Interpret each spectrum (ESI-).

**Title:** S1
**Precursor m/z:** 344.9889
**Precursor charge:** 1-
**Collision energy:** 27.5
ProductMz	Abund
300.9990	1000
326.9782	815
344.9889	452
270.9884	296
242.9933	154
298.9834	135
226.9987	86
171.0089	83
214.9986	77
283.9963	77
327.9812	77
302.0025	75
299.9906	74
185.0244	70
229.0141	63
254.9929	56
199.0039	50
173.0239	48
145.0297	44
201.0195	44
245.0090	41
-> Ion formula C15H5O10-; adduct and structure open.

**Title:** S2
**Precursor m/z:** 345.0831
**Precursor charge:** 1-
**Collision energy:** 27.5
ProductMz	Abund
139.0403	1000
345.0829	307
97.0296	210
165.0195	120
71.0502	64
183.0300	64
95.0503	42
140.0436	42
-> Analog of Phloracetophenone 4'-O-glucoside (CC(=O)c1c(O)cc(OC2OC(CO)C(O)C(O)C2O)cc1O); mass difference +15.9949, +O. That gives C14H18O10 ([M-H]-). Most simply an extra oxygen (hydroxylated or oxidized form), position undetermined. Treat the relationship as a lead only.
Annotated peaks: 95.0503 = C6H7O-; 97.0296 = C5H5O2-; 139.0403 = C7H7O3-; 165.0195 = C8H5O4-; 183.0300 = C8H7O5-; 345.0829 = precursor

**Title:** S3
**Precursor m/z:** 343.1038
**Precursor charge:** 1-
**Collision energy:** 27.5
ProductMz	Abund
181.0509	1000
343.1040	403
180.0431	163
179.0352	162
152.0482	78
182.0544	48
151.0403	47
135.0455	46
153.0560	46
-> Likely formula C15H20O9 ([M-H]-, ion C15H19O9-). Class: Organooxygen compounds.
Annotated peaks: 135.0455 = C8H7O2-; 151.0403 = C8H7O3-; 153.0560 = C8H9O3-; 179.0352 = C9H7O4-; 180.0431 = C9H8O4-•; 181.0509 = C9H9O4-; 343.1040 = precursor

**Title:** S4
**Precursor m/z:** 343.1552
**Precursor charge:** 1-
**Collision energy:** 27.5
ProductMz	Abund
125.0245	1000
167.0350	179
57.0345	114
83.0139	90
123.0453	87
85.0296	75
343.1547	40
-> Likely formula C20H24O5 ([M-H]-, ion C20H23O5-).
Annotated peaks: 57.0345 = C3H5O-; 83.0139 = C4H3O2-; 85.0296 = C4H5O2-; 123.0453 = C7H7O2-; 125.0245 = C6H5O3-; 167.0350 = C8H7O4-; 343.1547 = precursor

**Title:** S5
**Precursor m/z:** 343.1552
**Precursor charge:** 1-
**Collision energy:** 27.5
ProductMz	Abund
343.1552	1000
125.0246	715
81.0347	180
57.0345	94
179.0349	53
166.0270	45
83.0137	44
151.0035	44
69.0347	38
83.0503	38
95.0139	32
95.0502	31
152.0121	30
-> Likely formula C20H24O5 ([M-H]-, ion C20H23O5-).
Annotated peaks: 57.0345 = C3H5O-; 69.0347 = C4H5O-; 81.0347 = C5H5O-; 83.0137 = C4H3O2-; 83.0503 = C5H7O-; 95.0139 = C5H3O2-; 95.0502 = C6H7O-; 125.0246 = C6H5O3-; 179.0349 = C9H7O4-; 343.1552 = precursor

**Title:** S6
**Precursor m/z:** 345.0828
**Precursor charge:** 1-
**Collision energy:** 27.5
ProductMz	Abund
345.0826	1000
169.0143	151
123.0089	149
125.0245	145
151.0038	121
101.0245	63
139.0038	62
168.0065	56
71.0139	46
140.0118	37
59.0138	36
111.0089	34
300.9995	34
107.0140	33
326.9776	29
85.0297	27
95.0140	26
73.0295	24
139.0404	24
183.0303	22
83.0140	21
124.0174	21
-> Level 3: related to the [M-H]- ion of Ginnalin C, O=C(OC1COC(CO)C(O)C1O)c1cc(O)c(O)c(O)c1, with +CH2O (+30.0106 Da). Formula C14H18O10, [M-H]-. Treat the relationship as a lead only.
Annotated peaks: 59.0138 = C2H3O2-; 71.0139 = C3H3O2-; 73.0295 = C3H5O2-; 83.0140 = C4H3O2-; 85.0297 = C4H5O2-; 95.0140 = C5H3O2-; 101.0245 = C4H5O3-; 111.0089 = C5H3O3-; 124.0174 = C6H4O3-•; 125.0245 = C6H5O3-; 140.0118 = C6H4O4-•; 168.0065 = C7H4O5-•; 169.0143 = C7H5O5-; 183.0303 = C8H7O5-; 345.0826 = precursor

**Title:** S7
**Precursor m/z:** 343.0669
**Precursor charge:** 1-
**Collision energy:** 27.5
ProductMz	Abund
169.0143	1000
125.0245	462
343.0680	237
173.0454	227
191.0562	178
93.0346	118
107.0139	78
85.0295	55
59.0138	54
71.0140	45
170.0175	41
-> Ion formula C14H15O10-; adduct and structure open. Class: Organooxygen compounds.
Annotated peaks: 59.0138 = C2H3O2-; 71.0140 = C3H3O2-; 85.0295 = C4H5O2-; 93.0346 = C6H5O-; 125.0245 = C6H5O3-; 169.0143 = C7H5O5-; 173.0454 = C7H9O5-; 191.0562 = C7H11O6-; 343.0680 = precursor

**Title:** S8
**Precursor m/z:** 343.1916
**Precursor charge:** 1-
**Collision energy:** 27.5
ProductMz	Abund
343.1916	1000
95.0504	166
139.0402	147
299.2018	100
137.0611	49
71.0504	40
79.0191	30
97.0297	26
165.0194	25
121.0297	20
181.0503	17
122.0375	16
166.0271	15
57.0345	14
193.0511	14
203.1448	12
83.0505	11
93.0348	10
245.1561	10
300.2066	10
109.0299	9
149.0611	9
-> Likely formula C21H28O4 ([M-H]-, ion C21H27O4-).
Annotated peaks: 57.0345 = C3H5O-; 71.0504 = C4H7O-; 79.0191 = C5H3O-; 83.0505 = C5H7O-; 93.0348 = C6H5O-; 95.0504 = C6H7O-; 97.0297 = C5H5O2-; 109.0299 = C6H5O2-; 121.0297 = C7H5O2-; 137.0611 = C8H9O2-; 139.0402 = C7H7O3-; 149.0611 = C9H9O2-; 165.0194 = C8H5O4-; 181.0503 = C9H9O4-; 193.0511 = C10H9O4-; 203.1448 = C14H19O-; 245.1561 = C16H21O2-; 299.2018 = C20H27O2-; 343.1916 = precursor
Chance of each structure for C21H28O4 [M-H]-: CCC=CCC=CCC=CCCCC(=O)c1c(O)cc(O)c(C)c1O (in silico): 0.10; something else: 0.90

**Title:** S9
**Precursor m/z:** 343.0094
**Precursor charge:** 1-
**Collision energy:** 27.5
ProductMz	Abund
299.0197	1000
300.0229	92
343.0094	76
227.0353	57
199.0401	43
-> Likely formula C16H8O9 ([M-H]-, ion C16H7O9-).
Annotated peaks: 227.0353 = C13H7O4-; 343.0094 = precursor

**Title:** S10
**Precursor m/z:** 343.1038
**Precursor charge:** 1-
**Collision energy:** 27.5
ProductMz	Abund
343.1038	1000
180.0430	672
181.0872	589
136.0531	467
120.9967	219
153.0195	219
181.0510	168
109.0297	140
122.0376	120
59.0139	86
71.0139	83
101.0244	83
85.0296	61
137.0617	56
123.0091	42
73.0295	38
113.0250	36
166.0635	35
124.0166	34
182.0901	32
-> Likely formula C15H20O9 ([M-H]-, ion C15H19O9-). Class: Organooxygen compounds.
Annotated peaks: 59.0139 = C2H3O2-; 71.0139 = C3H3O2-; 73.0295 = C3H5O2-; 85.0296 = C4H5O2-; 101.0244 = C4H5O3-; 109.0297 = C6H5O2-; 113.0250 = C5H5O3-; 122.0376 = C7H6O2-•; 136.0531 = C8H8O2-•; 137.0617 = C8H9O2-; 153.0195 = C7H5O4-; 180.0430 = C9H8O4-•; 181.0510 = C9H9O4-; 181.0872 = C10H13O3-; 343.1038 = precursor
Chance of each structure for C15H20O9 [M-H]-: O=C(O)CCc1cc(O)ccc1OC1OC(CO)C(O)C(O)C1O (in silico): 0.16; O=C(O)CCc1cc(OC2OC(CO)C(O)C(O)C2O)ccc1O (in silico): 0.03; something else: 0.81

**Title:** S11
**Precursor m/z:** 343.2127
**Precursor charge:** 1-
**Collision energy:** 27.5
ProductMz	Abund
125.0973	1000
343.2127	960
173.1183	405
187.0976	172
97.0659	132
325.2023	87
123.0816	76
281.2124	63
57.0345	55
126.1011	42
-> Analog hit: Cyclohexane-1,2-dicarboxylic mono carboxyisooctyl ester | CC(CCCOC(=O)C1CCCCC1C(=O)O)CCCC(=O)O | [M-H]- | delta +16.0313 | +CH4. That gives C18H32O6 ([M-H]-). The formula is firmer than the structure. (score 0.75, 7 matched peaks).
Annotated peaks: 123.0816 = C8H11O-; 125.0973 = C8H13O-; 173.1183 = C9H17O3-; 187.0976 = C9H15O4-; 343.2127 = precursor

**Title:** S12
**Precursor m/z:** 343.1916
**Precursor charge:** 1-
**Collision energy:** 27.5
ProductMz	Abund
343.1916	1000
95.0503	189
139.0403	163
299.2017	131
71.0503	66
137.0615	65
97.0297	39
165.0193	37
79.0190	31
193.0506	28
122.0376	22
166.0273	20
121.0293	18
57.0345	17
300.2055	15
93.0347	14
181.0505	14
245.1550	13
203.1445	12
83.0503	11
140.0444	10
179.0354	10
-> Likely formula C21H28O4 ([M-H]-, ion C21H27O4-). Class: Organooxygen compounds.
Annotated peaks: 57.0345 = C3H5O-; 71.0503 = C4H7O-; 79.0190 = C5H3O-; 83.0503 = C5H7O-; 93.0347 = C6H5O-; 95.0503 = C6H7O-; 97.0297 = C5H5O2-; 121.0293 = C7H5O2-; 122.0376 = C7H6O2-•; 137.0615 = C8H9O2-; 139.0403 = C7H7O3-; 165.0193 = C8H5O4-; 166.0273 = C8H6O4-•; 179.0354 = C9H7O4-; 181.0505 = C9H9O4-; 193.0506 = C10H9O4-; 203.1445 = C14H19O-; 245.1550 = C16H21O2-; 299.2017 = C20H27O2-; 343.1916 = precursor
Chance of each structure for C21H28O4 [M-H]-: CCC=CCC=CCC=CCCCC(=O)c1c(O)cc(O)c(C)c1O (in silico): 0.10; something else: 0.90

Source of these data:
Species named by the depositors: Syzygium hancei
Mass spectrometer: Q Exactive
Study: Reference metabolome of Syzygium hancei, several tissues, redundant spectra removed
